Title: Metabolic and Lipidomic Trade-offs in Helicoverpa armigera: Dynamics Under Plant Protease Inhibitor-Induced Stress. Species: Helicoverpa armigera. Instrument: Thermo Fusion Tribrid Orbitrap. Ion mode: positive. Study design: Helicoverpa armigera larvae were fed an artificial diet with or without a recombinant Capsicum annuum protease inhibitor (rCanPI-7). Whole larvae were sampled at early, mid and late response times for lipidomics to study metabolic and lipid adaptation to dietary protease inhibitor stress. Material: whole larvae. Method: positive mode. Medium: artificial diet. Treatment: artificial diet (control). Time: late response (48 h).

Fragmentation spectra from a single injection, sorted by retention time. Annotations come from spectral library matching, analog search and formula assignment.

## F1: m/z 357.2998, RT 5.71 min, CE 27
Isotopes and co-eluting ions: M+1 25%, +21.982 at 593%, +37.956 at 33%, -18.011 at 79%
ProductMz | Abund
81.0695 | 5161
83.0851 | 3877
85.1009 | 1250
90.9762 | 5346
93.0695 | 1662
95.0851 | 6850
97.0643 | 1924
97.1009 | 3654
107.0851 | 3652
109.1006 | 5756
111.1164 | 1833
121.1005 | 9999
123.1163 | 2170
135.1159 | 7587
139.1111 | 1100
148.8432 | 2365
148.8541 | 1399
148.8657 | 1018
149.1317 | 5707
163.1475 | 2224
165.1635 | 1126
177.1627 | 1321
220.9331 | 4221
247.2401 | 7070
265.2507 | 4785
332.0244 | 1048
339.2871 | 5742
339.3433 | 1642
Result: C21H40O4, [M+H]+: MG 18:1 or an isomer (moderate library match). The chain is known only by its carbons and double bonds. Compound class: monoacylglycerol.
Peaks:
81.0695 C6H9+
83.0851 C6H11+
85.1009 C6H13+
93.0695 C7H9+
95.0851 C7H11+
97.0643 C6H9O+
97.1009 C7H13+
107.0851 C8H11+
109.1006 C8H13+
111.1164 C8H15+
121.1005 C9H13+
123.1163 C9H15+
135.1159 C10H15+
139.1111 C9H15O+
149.1317 C11H17+
163.1475 C12H19+
165.1635 C12H21+
177.1627 C13H21+
247.2401 C18H31+
265.2507 C18H33O+
339.2871 C21H39O3+

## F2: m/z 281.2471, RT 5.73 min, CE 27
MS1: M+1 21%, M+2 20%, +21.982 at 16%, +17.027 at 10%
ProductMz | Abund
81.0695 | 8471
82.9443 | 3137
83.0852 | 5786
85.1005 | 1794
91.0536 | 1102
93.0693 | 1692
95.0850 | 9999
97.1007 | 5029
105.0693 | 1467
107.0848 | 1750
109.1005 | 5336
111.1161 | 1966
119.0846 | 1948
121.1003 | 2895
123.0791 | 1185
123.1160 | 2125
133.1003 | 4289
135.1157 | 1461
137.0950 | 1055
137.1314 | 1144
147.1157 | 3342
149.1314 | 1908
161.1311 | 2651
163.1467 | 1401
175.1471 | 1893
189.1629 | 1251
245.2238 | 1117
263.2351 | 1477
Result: The ion is C18H33O2+. Likely class: Fatty Acyls. Confidence 1.00.
Peaks:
81.0695 C6H9+
83.0852 C6H11+
85.1005 C6H13+
91.0536 C7H7+
93.0693 C7H9+
95.0850 C7H11+
97.1007 C7H13+
105.0693 C8H9+
107.0848 C8H11+
109.1005 C8H13+
111.1161 C8H15+
119.0846 C9H11+
121.1003 C9H13+
123.0791 C8H11O+
123.1160 C9H15+
133.1003 C10H13+
135.1157 C10H15+
137.0950 C9H13O+
137.1314 C10H17+
147.1157 C11H15+
149.1314 C11H17+
163.1467 C12H19+
263.2351 C18H31O+

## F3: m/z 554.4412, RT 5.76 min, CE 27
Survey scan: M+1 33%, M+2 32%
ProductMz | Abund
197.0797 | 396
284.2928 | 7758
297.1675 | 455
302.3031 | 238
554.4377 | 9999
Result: Formula only (level 4): ion C32H60NO6+; adduct uncertain.
Peaks:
197.0797 C10H13O4+
284.2928 C18H38NO+
297.1675 C16H25O5+
554.4377 C32H60NO6+ (precursor)

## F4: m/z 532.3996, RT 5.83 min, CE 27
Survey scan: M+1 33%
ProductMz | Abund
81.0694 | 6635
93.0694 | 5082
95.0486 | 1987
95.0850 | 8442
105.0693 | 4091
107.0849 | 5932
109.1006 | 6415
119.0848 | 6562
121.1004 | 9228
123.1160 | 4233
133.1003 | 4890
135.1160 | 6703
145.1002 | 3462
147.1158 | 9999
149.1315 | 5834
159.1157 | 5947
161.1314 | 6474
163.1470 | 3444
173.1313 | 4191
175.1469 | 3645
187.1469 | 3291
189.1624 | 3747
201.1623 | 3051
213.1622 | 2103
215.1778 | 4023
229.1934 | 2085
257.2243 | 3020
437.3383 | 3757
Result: Ion C32H54NO5+, likely [M+NH4]+ of C32H50O5; structure open. Confidence 0.98.
Peaks:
81.0694 C6H9+
93.0694 C7H9+
95.0486 C6H7O+
95.0850 C7H11+
105.0693 C8H9+
107.0849 C8H11+
109.1006 C8H13+
119.0848 C9H11+
121.1004 C9H13+
123.1160 C9H15+
133.1003 C10H13+
135.1160 C10H15+
145.1002 C11H13+
147.1158 C11H15+
149.1315 C11H17+
159.1157 C12H15+
161.1314 C12H17+
163.1470 C12H19+
173.1313 C13H17+
175.1469 C13H19+
187.1469 C14H19+
189.1624 C14H21+
201.1623 C15H21+
213.1622 C16H21+
215.1778 C16H23+
229.1934 C17H25+
257.2243 C19H29+
437.3383 C30H45O2+

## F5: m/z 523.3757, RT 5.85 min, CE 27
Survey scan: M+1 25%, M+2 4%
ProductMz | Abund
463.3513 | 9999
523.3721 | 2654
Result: Ion C32H52NaO4+, likely [M+Na]+ of C32H52O4; structure open. Confidence 0.94.
Peaks:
463.3513 C30H48NaO2+
523.3721 C32H52NaO4+ (precursor)

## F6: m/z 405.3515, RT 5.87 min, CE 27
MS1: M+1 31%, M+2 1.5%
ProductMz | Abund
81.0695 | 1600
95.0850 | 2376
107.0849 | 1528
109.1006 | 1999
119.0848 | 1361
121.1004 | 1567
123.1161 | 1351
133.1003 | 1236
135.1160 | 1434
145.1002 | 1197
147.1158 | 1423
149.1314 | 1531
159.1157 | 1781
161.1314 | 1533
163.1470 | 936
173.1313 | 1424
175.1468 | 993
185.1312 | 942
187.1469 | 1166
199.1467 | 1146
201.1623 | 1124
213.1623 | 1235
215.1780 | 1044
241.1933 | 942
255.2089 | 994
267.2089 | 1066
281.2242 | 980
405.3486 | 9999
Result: The ion is C30H45+. Confidence 0.98.
Peaks:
81.0695 C6H9+
95.0850 C7H11+
107.0849 C8H11+
109.1006 C8H13+
119.0848 C9H11+
121.1004 C9H13+
123.1161 C9H15+
133.1003 C10H13+
135.1160 C10H15+
145.1002 C11H13+
147.1158 C11H15+
149.1314 C11H17+
159.1157 C12H15+
161.1314 C12H17+
163.1470 C12H19+
173.1313 C13H17+
175.1468 C13H19+
185.1312 C14H17+
187.1469 C14H19+
199.1467 C15H19+
201.1623 C15H21+
213.1623 C16H21+
215.1780 C16H23+
241.1933 C18H25+
255.2089 C19H27+
267.2089 C20H27+
281.2242 C21H29+
405.3486 C30H45+ (precursor)

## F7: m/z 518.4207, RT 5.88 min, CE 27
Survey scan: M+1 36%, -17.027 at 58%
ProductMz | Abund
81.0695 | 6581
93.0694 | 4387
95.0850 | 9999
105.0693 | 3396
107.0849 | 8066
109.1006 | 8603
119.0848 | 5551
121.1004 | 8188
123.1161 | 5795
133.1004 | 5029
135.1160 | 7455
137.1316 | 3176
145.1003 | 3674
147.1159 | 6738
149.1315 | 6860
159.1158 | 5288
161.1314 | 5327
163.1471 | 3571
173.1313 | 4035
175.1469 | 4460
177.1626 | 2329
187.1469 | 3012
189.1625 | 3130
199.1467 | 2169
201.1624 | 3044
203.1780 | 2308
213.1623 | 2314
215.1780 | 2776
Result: The ion is C32H56NO4+. Likely class: Prenol lipids. Confidence 0.99.
Peaks:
81.0695 C6H9+
93.0694 C7H9+
95.0850 C7H11+
105.0693 C8H9+
107.0849 C8H11+
109.1006 C8H13+
119.0848 C9H11+
121.1004 C9H13+
123.1161 C9H15+
133.1004 C10H13+
135.1160 C10H15+
137.1316 C10H17+
145.1003 C11H13+
147.1159 C11H15+
149.1315 C11H17+
159.1158 C12H15+
161.1314 C12H17+
163.1471 C12H19+
173.1313 C13H17+
175.1469 C13H19+
177.1626 C13H21+
187.1469 C14H19+
189.1625 C14H21+
199.1467 C15H19+
201.1624 C15H21+
203.1780 C15H23+
213.1623 C16H21+
215.1780 C16H23+

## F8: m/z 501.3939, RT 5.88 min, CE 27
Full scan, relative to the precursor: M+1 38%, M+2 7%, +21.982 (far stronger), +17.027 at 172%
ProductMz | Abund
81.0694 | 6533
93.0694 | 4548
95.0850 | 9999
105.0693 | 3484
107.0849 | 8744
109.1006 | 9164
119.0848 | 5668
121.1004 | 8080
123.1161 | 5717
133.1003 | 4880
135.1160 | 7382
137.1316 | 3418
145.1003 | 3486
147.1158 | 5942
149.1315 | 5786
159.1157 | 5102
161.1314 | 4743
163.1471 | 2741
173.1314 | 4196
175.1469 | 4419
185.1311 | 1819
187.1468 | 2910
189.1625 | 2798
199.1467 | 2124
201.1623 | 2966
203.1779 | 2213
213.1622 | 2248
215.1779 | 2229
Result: The ion is C32H53O4+. Likely class: Prenol lipids. Confidence 1.00.
Peaks:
81.0694 C6H9+
93.0694 C7H9+
95.0850 C7H11+
105.0693 C8H9+
107.0849 C8H11+
109.1006 C8H13+
119.0848 C9H11+
121.1004 C9H13+
123.1161 C9H15+
133.1003 C10H13+
135.1160 C10H15+
137.1316 C10H17+
145.1003 C11H13+
147.1158 C11H15+
149.1315 C11H17+
159.1157 C12H15+
161.1314 C12H17+
163.1471 C12H19+
173.1314 C13H17+
175.1469 C13H19+
185.1311 C14H17+
187.1468 C14H19+
189.1625 C14H21+
199.1467 C15H19+
201.1623 C15H21+
203.1779 C15H23+
213.1622 C16H21+
215.1779 C16H23+

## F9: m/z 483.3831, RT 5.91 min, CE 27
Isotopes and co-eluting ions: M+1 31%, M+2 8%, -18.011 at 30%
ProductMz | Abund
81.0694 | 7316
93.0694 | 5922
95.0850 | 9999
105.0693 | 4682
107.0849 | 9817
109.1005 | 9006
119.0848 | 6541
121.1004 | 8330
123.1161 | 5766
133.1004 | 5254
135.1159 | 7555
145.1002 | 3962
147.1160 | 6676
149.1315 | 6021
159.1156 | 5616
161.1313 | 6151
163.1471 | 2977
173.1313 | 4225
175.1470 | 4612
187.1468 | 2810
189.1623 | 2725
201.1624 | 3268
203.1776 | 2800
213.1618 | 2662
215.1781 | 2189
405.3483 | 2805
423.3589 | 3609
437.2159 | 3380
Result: Ion C32H51O3+, likely [M+H]+ of C32H50O3; structure open. Likely class: Prenol lipids. Confidence 0.90.
Peaks:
81.0694 C6H9+
93.0694 C7H9+
95.0850 C7H11+
105.0693 C8H9+
107.0849 C8H11+
109.1005 C8H13+
119.0848 C9H11+
121.1004 C9H13+
123.1161 C9H15+
133.1004 C10H13+
135.1159 C10H15+
145.1002 C11H13+
147.1160 C11H15+
149.1315 C11H17+
159.1156 C12H15+
161.1313 C12H17+
163.1471 C12H19+
173.1313 C13H17+
175.1470 C13H19+
187.1468 C14H19+
189.1623 C14H21+
201.1624 C15H21+
203.1776 C15H23+
213.1618 C16H21+
215.1781 C16H23+
405.3483 C30H45+
423.3589 C30H47O+

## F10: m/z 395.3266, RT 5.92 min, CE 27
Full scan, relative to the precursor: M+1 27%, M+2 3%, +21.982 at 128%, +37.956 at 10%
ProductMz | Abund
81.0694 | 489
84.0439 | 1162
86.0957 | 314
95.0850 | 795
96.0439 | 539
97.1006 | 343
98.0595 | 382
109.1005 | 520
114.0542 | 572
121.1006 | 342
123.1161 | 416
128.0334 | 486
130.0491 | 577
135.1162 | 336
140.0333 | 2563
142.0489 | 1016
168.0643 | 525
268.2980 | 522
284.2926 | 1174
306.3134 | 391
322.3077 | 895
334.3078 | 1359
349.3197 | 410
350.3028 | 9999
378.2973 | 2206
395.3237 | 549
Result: Ion formula probably C23H43N2O3+. Confidence 0.54.
Peaks:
81.0694 C6H9+
84.0439 C4H6NO+
95.0850 C7H11+
96.0439 C5H6NO+
109.1005 C8H13+
114.0542 C5H8NO2+
123.1161 C9H15+
128.0334 C5H6NO3+
130.0491 C5H8NO3+
140.0333 C6H6NO3+
142.0489 C6H8NO3+
168.0643 C8H10NO3+
268.2980 C18H38N+
284.2926 C18H38NO+
322.3077 C21H40NO+
334.3078 C22H40NO+
349.3197 C22H41N2O+
350.3028 C22H40NO2+
378.2973 C23H40NO3+
395.3237 C23H43N2O3+ (precursor)

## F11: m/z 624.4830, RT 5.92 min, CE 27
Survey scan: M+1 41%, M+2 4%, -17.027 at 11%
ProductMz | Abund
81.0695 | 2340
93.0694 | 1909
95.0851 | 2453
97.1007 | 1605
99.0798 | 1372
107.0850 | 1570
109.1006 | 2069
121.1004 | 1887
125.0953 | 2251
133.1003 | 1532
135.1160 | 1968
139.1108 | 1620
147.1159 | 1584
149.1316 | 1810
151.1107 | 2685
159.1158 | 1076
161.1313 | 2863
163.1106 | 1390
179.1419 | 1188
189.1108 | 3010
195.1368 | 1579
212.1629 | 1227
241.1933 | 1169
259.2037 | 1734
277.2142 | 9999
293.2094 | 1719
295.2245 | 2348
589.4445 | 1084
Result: Ion formula probably C36H66NO7+. Confidence 0.51.
Peaks:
81.0695 C6H9+
93.0694 C7H9+
95.0851 C7H11+
97.1007 C7H13+
99.0798 C6H11O+
107.0850 C8H11+
109.1006 C8H13+
121.1004 C9H13+
125.0953 C8H13O+
133.1003 C10H13+
135.1160 C10H15+
139.1108 C9H15O+
147.1159 C11H15+
149.1316 C11H17+
151.1107 C10H15O+
159.1158 C12H15+
161.1313 C12H17+
163.1106 C11H15O+
179.1419 C12H19O+
189.1108 C9H17O4+
195.1368 C12H19O2+
212.1629 C12H22NO2+
241.1933 C18H25+
259.2037 C18H27O+
277.2142 C18H29O2+
293.2094 C18H29O3+
295.2245 C18H31O3+
589.4445 C36H61O6+

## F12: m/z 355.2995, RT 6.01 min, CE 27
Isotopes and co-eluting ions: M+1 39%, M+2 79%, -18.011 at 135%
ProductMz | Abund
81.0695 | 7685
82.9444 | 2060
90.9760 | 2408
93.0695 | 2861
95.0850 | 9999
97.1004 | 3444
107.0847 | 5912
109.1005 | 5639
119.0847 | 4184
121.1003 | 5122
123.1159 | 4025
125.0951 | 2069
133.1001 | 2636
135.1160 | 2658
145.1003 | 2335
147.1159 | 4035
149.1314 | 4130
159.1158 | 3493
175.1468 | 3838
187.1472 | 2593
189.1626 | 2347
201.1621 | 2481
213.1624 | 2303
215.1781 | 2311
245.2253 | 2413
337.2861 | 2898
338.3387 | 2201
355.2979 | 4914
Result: The ion is C25H39O+. Confidence 0.99.
Peaks:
81.0695 C6H9+
93.0695 C7H9+
95.0850 C7H11+
97.1004 C7H13+
107.0847 C8H11+
109.1005 C8H13+
119.0847 C9H11+
121.1003 C9H13+
123.1159 C9H15+
125.0951 C8H13O+
133.1001 C10H13+
135.1160 C10H15+
145.1003 C11H13+
147.1159 C11H15+
149.1314 C11H17+
159.1158 C12H15+
175.1468 C13H19+
187.1472 C14H19+
189.1626 C14H21+
201.1621 C15H21+
213.1624 C16H21+
215.1781 C16H23+
245.2253 C18H29+
337.2861 C25H37+
355.2979 C25H39O+ (precursor)
